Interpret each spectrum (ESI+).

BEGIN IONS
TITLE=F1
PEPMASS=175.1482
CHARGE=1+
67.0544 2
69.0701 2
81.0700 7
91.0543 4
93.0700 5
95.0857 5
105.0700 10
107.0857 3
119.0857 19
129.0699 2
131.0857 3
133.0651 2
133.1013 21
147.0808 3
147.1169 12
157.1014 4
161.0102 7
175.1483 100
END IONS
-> Ion formula C13H19+; adduct and structure open. Confidence 1.00. Retention time: 17.0 min.
Peaks: m/z 67.0544 C5H7+; m/z 69.0701 C5H9+; m/z 81.0700 C6H9+ (C7H10 lost); m/z 91.0543 C7H7+ (C6H12 lost); m/z 93.0700 C7H9+ (C6H10 lost); m/z 95.0857 C7H11+ (C6H8 lost); m/z 105.0700 C8H9+ (C5H10 lost); m/z 107.0857 C8H11+ (C5H8 lost); m/z 119.0857 C9H11+ (C4H8 lost); m/z 131.0857 C10H11+ (C3H8 lost); m/z 133.1013 C10H13+ (C3H6 lost); m/z 147.1169 C11H15+ (C2H4 lost); m/z 175.1483 precursor
Structure candidates for C13H20O [M+H-H2O]+, most likely first: 2,5,5-trimethyl-1,3,6,7-tetrahydronaphthalen-2-ol, CC1(O)CC=C2C(=CCCC2(C)C)C1, p=0.12; CC1=CC2=CC(O)CC(C)(C)C2CC1 (in silico), p=0.03; not listed, p=0.85

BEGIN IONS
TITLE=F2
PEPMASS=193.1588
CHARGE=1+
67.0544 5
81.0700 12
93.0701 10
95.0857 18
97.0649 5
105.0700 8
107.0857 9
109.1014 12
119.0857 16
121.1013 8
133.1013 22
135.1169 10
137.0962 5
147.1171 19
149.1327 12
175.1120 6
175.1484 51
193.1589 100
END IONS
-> Ion formula C13H21O+; adduct and structure open. Confidence 1.00. Retention time: 17.0 min.
Peaks: m/z 67.0544 C5H7+; m/z 81.0700 C6H9+; m/z 93.0701 C7H9+; m/z 95.0857 C7H11+ (C6H10O lost); m/z 97.0649 C6H9O+ (C7H12 lost); m/z 105.0700 C8H9+ (C5H12O lost); m/z 107.0857 C8H11+ (C5H10O lost); m/z 109.1014 C8H13+ (C5H8O lost); m/z 119.0857 C9H11+ (C4H10O lost); m/z 121.1013 C9H13+ (C4H8O lost); m/z 133.1013 C10H13+ (C3H8O lost); m/z 135.1169 C10H15+ (C3H6O lost); m/z 137.0962 C9H13O+ (C4H8 lost); m/z 147.1171 C11H15+ (C2H6O lost); m/z 149.1327 C11H17+ (C2H4O lost); m/z 175.1484 C13H19+ (H2O lost); m/z 193.1589 precursor

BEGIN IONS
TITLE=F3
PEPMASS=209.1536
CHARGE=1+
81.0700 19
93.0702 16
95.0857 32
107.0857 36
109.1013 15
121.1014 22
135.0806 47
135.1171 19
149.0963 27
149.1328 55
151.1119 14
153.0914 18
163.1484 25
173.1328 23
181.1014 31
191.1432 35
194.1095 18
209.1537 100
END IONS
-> Ion formula C13H21O2+; adduct and structure open. Confidence 1.00. Retention time: 17.0 min.
Peaks: m/z 81.0700 C6H9+; m/z 93.0702 C7H9+; m/z 95.0857 C7H11+; m/z 107.0857 C8H11+; m/z 109.1013 C8H13+; m/z 121.1014 C9H13+ (C4H8O2 lost); m/z 135.0806 C9H11O+ (C4H10O lost); m/z 135.1171 C10H15+ (C3H6O2 lost); m/z 149.0963 C10H13O+ (C3H8O lost); m/z 149.1328 C11H17+ (C2H4O2 lost); m/z 151.1119 C10H15O+ (C3H6O lost); m/z 153.0914 C9H13O2+ (C4H8 lost); m/z 163.1484 C12H19+ (CH2O2 lost); m/z 173.1328 C13H17+ (2 H2O lost); m/z 191.1432 C13H19O+ (H2O lost); m/z 209.1537 precursor

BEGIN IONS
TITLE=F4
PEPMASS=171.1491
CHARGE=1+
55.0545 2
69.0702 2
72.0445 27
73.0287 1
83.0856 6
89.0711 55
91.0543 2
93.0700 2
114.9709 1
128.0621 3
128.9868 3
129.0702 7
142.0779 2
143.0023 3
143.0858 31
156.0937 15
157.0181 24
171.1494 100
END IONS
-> C9H19N2O+; most likely C9H18N2O as [M+H]+. No structure assigned. Confidence 0.95. Retention time: 17.0 min.
Peaks: m/z 72.0445 C3H6NO+ (C6H13N lost); m/z 83.0856 C6H11+ (C3H8N2O lost); m/z 89.0711 C3H9N2O+ (C6H10 lost); m/z 93.0700 C7H9+ (C2H10N2O lost); m/z 171.1494 precursor
Structure candidates for C9H18N2O [M+H]+, most likely first: 3-Cyclohexyl-1,1-dimethylurea, CN(C)C(=O)NC1CCCCC1, p=0.31; not listed, p=0.69

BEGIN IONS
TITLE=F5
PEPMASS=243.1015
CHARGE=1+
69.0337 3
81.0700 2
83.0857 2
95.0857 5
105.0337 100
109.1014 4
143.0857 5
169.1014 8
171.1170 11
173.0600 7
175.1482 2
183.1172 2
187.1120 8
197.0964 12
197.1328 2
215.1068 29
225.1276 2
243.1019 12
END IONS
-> Ion formula C15H15O3+; adduct and structure open. Confidence 1.00. Retention time: 17.0 min.
Peaks: m/z 95.0857 C7H11+; m/z 105.0337 C7H5O+; m/z 143.0857 C11H11+; m/z 169.1014 C13H13+ (C2H2O3 lost); m/z 171.1170 C13H15+ (C2O3 lost); m/z 173.0600 C11H9O2+ (C4H6O lost); m/z 187.1120 C13H15O+ (C2O2 lost); m/z 197.0964 C14H13O+ (CH2O2 lost); m/z 215.1068 C14H15O2+ (CO lost); m/z 243.1019 precursor

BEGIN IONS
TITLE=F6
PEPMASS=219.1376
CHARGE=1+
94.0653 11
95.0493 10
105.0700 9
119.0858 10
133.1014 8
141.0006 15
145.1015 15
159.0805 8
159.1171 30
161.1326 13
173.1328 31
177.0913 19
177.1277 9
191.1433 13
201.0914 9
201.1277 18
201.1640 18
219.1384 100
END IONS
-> Ion formula C14H19O2+; adduct and structure open. Confidence 1.00. Retention time: 17.1 min.
Peaks: m/z 95.0493 C6H7O+; m/z 105.0700 C8H9+; m/z 119.0858 C9H11+; m/z 133.1014 C10H13+ (C4H6O2 lost); m/z 145.1015 C11H13+ (C3H6O2 lost); m/z 159.0805 C11H11O+ (C3H8O lost); m/z 159.1171 C12H15+ (C2H4O2 lost); m/z 161.1326 C12H17+ (C2H2O2 lost); m/z 173.1328 C13H17+ (CH2O2 lost); m/z 177.0913 C11H13O2+ (C3H6 lost); m/z 177.1277 C12H17O+ (C2H2O lost); m/z 191.1433 C13H19O+ (CO lost); m/z 201.1277 C14H17O+ (H2O lost); m/z 219.1384 precursor

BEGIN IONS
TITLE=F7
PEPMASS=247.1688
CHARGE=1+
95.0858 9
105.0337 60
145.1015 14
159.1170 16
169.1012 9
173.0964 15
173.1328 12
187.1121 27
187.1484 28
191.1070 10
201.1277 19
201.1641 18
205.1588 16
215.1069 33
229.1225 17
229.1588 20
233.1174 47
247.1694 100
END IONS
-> Ion formula C16H23O2+; adduct and structure open. Confidence 1.00. Retention time: 17.1 min.
Peaks: m/z 95.0858 C7H11+; m/z 105.0337 C7H5O+; m/z 145.1015 C11H13+; m/z 159.1170 C12H15+ (C4H8O2 lost); m/z 169.1012 C13H13+ (C3H10O2 lost); m/z 173.0964 C12H13O+ (C4H10O lost); m/z 173.1328 C13H17+ (C3H6O2 lost); m/z 187.1121 C13H15O+ (C3H8O lost); m/z 187.1484 C14H19+ (C2H4O2 lost); m/z 191.1070 C12H15O2+ (C4H8 lost); m/z 201.1277 C14H17O+ (C2H6O lost); m/z 201.1641 C15H21+ (CH2O2 lost); m/z 205.1588 C14H21O+ (C2H2O lost); m/z 229.1588 C16H21O+ (H2O lost); m/z 247.1694 precursor

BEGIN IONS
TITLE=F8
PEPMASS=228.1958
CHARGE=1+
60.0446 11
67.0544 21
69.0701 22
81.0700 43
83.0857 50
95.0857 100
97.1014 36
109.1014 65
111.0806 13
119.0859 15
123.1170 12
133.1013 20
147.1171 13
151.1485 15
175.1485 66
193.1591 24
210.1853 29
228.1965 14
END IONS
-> Ion formula C13H26NO2+; adduct and structure open. Likely class: Fatty Acyls. Confidence 1.00. Retention time: 17.1 min.
Peaks: m/z 60.0446 C2H6NO+; m/z 67.0544 C5H7+; m/z 69.0701 C5H9+; m/z 81.0700 C6H9+; m/z 83.0857 C6H11+; m/z 95.0857 C7H11+; m/z 97.1014 C7H13+; m/z 109.1014 C8H13+; m/z 111.0806 C7H11O+; m/z 119.0859 C9H11+; m/z 123.1170 C9H15+; m/z 133.1013 C10H13+ (C3H13NO2 lost); m/z 147.1171 C11H15+ (C2H11NO2 lost); m/z 151.1485 C11H19+ (C2H7NO2 lost); m/z 175.1485 C13H19+ (2 H2O + NH3 lost); m/z 193.1591 C13H21O+ (H2O + NH3 lost); m/z 210.1853 C13H24NO+ (H2O lost); m/z 228.1965 precursor

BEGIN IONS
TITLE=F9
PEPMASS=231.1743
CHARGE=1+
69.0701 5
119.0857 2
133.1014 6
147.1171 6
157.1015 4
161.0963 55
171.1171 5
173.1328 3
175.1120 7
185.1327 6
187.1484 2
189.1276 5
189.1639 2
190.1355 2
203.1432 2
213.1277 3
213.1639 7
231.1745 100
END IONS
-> Ion formula C16H23O+; adduct and structure open. Confidence 0.99. Retention time: 17.1 min.
Peaks: m/z 69.0701 C5H9+; m/z 133.1014 C10H13+ (C6H10O lost); m/z 147.1171 C11H15+ (C5H8O lost); m/z 157.1015 C12H13+ (C4H10O lost); m/z 161.0963 C11H13O+ (C5H10 lost); m/z 171.1171 C13H15+ (C3H8O lost); m/z 173.1328 C13H17+ (C3H6O lost); m/z 175.1120 C12H15O+ (C4H8 lost); m/z 185.1327 C14H17+ (C2H6O lost); m/z 187.1484 C14H19+ (C2H4O lost); m/z 189.1276 C13H17O+ (C3H6 lost); m/z 213.1639 C16H21+ (H2O lost); m/z 231.1745 precursor

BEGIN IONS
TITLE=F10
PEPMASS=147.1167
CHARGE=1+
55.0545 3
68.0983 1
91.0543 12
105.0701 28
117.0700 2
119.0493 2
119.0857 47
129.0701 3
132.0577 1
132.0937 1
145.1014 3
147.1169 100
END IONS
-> Ion formula C11H15+; adduct and structure open. Confidence 1.00. Retention time: 17.2 min.
Peaks: m/z 55.0545 C4H7+ (C7H8 lost); m/z 91.0543 C7H7+ (C4H8 lost); m/z 105.0701 C8H9+ (C3H6 lost); m/z 117.0700 C9H9+ (C2H6 lost); m/z 119.0857 C9H11+ (C2H4 lost); m/z 147.1169 precursor

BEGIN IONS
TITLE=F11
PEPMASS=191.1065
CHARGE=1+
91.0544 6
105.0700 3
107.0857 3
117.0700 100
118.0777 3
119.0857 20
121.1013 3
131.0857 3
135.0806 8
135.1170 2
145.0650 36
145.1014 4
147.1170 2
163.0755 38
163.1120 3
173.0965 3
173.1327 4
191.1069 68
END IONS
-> Ion formula C12H15O2+; adduct and structure open. Confidence 1.00. Retention time: 17.2 min.
Peaks: m/z 91.0544 C7H7+; m/z 117.0700 C9H9+ (C3H6O2 lost); m/z 119.0857 C9H11+ (C3H4O2 lost); m/z 135.0806 C9H11O+ (C3H4O lost); m/z 145.0650 C10H9O+ (C2H6O lost); m/z 145.1014 C11H13+ (CH2O2 lost); m/z 163.0755 C10H11O2+ (C2H4 lost); m/z 191.1069 precursor

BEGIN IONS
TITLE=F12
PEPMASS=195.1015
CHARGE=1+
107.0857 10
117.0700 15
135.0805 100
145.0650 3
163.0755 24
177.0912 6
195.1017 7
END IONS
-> Ion formula C11H15O3+; adduct and structure open. Confidence 1.00. Retention time: 17.2 min.
Peaks: m/z 107.0857 C8H11+ (C3H4O3 lost); m/z 117.0700 C9H9+ (C2H6O3 lost); m/z 135.0805 C9H11O+ (C2H4O2 lost); m/z 163.0755 C10H11O2+ (CH4O lost); m/z 177.0912 C11H13O2+ (H2O lost); m/z 195.1017 precursor

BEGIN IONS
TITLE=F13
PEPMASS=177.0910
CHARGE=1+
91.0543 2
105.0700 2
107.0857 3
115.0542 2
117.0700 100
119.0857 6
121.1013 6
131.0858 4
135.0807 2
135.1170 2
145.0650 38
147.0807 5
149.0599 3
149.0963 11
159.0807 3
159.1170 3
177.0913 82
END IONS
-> Ion formula C11H13O2+; adduct and structure open. Confidence 1.00. Retention time: 17.2 min.
Peaks: m/z 117.0700 C9H9+ (C2H4O2 lost); m/z 119.0857 C9H11+ (C2H2O2 lost); m/z 121.1013 C9H13+ (C2O2 lost); m/z 145.0650 C10H9O+ (CH4O lost); m/z 147.0807 C10H11O+ (CH2O lost); m/z 149.0963 C10H13O+ (CO lost); m/z 177.0913 precursor

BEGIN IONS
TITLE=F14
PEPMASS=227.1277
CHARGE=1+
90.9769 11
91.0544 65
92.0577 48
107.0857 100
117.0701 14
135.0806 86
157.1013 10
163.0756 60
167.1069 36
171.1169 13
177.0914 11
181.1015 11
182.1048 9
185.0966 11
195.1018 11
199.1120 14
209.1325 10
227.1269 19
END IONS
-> C12H19O4+; most likely C12H18O4 as [M+H]+. No structure assigned. Confidence 0.93. Retention time: 17.2 min.
Peaks: m/z 91.0544 C7H7+; m/z 107.0857 C8H11+; m/z 117.0701 C9H9+; m/z 135.0806 C9H11O+ (C3H8O3 lost); m/z 163.0756 C10H11O2+ (C2H8O2 lost); m/z 167.1069 C10H15O2+ (C2H4O2 lost); m/z 177.0914 C11H13O2+ (CH6O2 lost); m/z 195.1018 C11H15O3+ (CH4O lost); m/z 227.1269 precursor

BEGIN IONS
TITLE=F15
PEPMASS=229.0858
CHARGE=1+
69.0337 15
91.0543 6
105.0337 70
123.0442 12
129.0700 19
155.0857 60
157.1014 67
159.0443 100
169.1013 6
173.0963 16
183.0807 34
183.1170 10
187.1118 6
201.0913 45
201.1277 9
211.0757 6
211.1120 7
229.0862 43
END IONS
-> Ion formula C14H13O3+; adduct and structure open. Confidence 0.99. Retention time: 17.3 min.
Peaks: m/z 69.0337 C4H5O+; m/z 91.0543 C7H7+; m/z 105.0337 C7H5O+; m/z 123.0442 C7H7O2+; m/z 129.0700 C10H9+; m/z 155.0857 C12H11+ (C2H2O3 lost); m/z 157.1014 C12H13+ (C2O3 lost); m/z 159.0443 C10H7O2+ (C4H6O lost); m/z 173.0963 C12H13O+ (C2O2 lost); m/z 183.0807 C13H11O+ (CH2O2 lost); m/z 201.0913 C13H13O2+ (CO lost); m/z 211.0757 C14H11O2+ (H2O lost); m/z 229.0862 precursor

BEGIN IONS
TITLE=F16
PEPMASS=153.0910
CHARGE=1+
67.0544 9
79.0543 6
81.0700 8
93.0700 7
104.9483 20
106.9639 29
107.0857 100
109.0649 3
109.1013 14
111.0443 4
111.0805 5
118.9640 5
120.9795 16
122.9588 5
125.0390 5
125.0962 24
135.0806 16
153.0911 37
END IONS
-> Ion formula C9H13O2+; adduct and structure open. Confidence 0.96. Retention time: 17.3 min.
Peaks: m/z 67.0544 C5H7+ (C4H6O2 lost); m/z 79.0543 C6H7+ (C3H6O2 lost); m/z 81.0700 C6H9+ (C3H4O2 lost); m/z 93.0700 C7H9+ (C2H4O2 lost); m/z 107.0857 C8H11+ (CH2O2 lost); m/z 109.1013 C8H13+ (CO2 lost); m/z 111.0443 C6H7O2+ (C3H6 lost); m/z 111.0805 C7H11O+ (C2H2O lost); m/z 125.0962 C8H13O+ (CO lost); m/z 135.0806 C9H11O+ (H2O lost); m/z 153.0911 precursor

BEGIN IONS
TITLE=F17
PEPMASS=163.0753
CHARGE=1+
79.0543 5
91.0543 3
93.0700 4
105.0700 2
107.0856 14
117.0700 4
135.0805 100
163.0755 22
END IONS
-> Ion formula C10H11O2+; adduct and structure open. Confidence 1.00. Retention time: 17.3 min.
Peaks: m/z 79.0543 C6H7+ (C4H4O2 lost); m/z 107.0856 C8H11+ (C2O2 lost); m/z 117.0700 C9H9+ (CH2O2 lost); m/z 135.0805 C9H11O+ (CO lost); m/z 163.0755 precursor

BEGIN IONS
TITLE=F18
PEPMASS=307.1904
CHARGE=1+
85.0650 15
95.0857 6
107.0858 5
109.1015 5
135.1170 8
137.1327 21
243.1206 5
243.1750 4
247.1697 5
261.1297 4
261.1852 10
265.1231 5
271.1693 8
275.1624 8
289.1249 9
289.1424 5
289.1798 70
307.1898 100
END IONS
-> Ion formula C18H27O4+; adduct and structure open. Confidence 0.98. Retention time: 17.3 min.
Peaks: m/z 85.0650 C5H9O+; m/z 95.0857 C7H11+; m/z 107.0858 C8H11+; m/z 109.1015 C8H13+; m/z 135.1170 C10H15+; m/z 137.1327 C10H17+; m/z 243.1750 C17H23O+ (CH2O2 + H2O lost); m/z 247.1697 C16H23O2+ (C2H4O2 lost); m/z 261.1852 C17H25O2+ (CH2O2 lost); m/z 271.1693 C18H23O2+ (2 H2O lost); m/z 289.1798 C18H25O3+ (H2O lost); m/z 307.1898 precursor

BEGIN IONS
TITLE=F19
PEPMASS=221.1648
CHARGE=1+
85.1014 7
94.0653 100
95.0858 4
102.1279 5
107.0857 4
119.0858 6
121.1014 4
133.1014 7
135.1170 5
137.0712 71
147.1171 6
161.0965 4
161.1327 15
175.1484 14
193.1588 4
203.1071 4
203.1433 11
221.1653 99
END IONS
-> C13H21N2O+; most likely C13H20N2O as [M+H]+. No structure assigned. Confidence 1.00. Retention time: 17.3 min.
Peaks: m/z 85.1014 C6H13+; m/z 94.0653 C6H8N+; m/z 95.0858 C7H11+; m/z 102.1279 C6H16N+; m/z 107.0857 C8H11+; m/z 119.0858 C9H11+; m/z 133.1014 C10H13+ (C3H8N2O lost); m/z 135.1170 C10H15+ (C3H6N2O lost); m/z 137.0712 C7H9N2O+ (C6H12 lost); m/z 147.1171 C11H15+ (C2H6N2O lost); m/z 161.0965 C11H13O+ (C2H8N2 lost); m/z 161.1327 C12H17+ (CH4N2O lost); m/z 221.1653 precursor

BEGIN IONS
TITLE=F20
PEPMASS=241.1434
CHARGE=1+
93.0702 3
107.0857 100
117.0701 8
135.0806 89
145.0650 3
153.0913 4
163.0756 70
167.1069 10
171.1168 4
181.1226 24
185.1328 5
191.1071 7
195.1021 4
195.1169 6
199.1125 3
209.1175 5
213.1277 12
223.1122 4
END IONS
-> C13H21O4+; most likely C13H20O4 as [M+H]+. No structure assigned. Confidence 0.94. Retention time: 17.4 min.
Peaks: m/z 107.0857 C8H11+; m/z 117.0701 C9H9+; m/z 135.0806 C9H11O+; m/z 153.0913 C9H13O2+ (C4H8O2 lost); m/z 163.0756 C10H11O2+ (C3H10O2 lost); m/z 167.1069 C10H15O2+ (C3H6O2 lost); m/z 181.1226 C11H17O2+ (C2H4O2 lost); m/z 191.1071 C12H15O2+ (CH6O2 lost); m/z 195.1021 C11H15O3+ (C2H6O lost); m/z 209.1175 C12H17O3+ (CH4O lost)

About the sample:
Acquired on: Q Exactive HF
Preparation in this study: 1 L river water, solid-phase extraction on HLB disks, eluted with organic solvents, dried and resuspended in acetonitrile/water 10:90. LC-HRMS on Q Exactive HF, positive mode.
Sample: material: river surface water; extract: solid-phase extraction (HLB disk), acetonitrile/water 10:90; method: LC-HRMS Q Exactive HF, positive mode; setting: river, Luxembourg monitoring
Project: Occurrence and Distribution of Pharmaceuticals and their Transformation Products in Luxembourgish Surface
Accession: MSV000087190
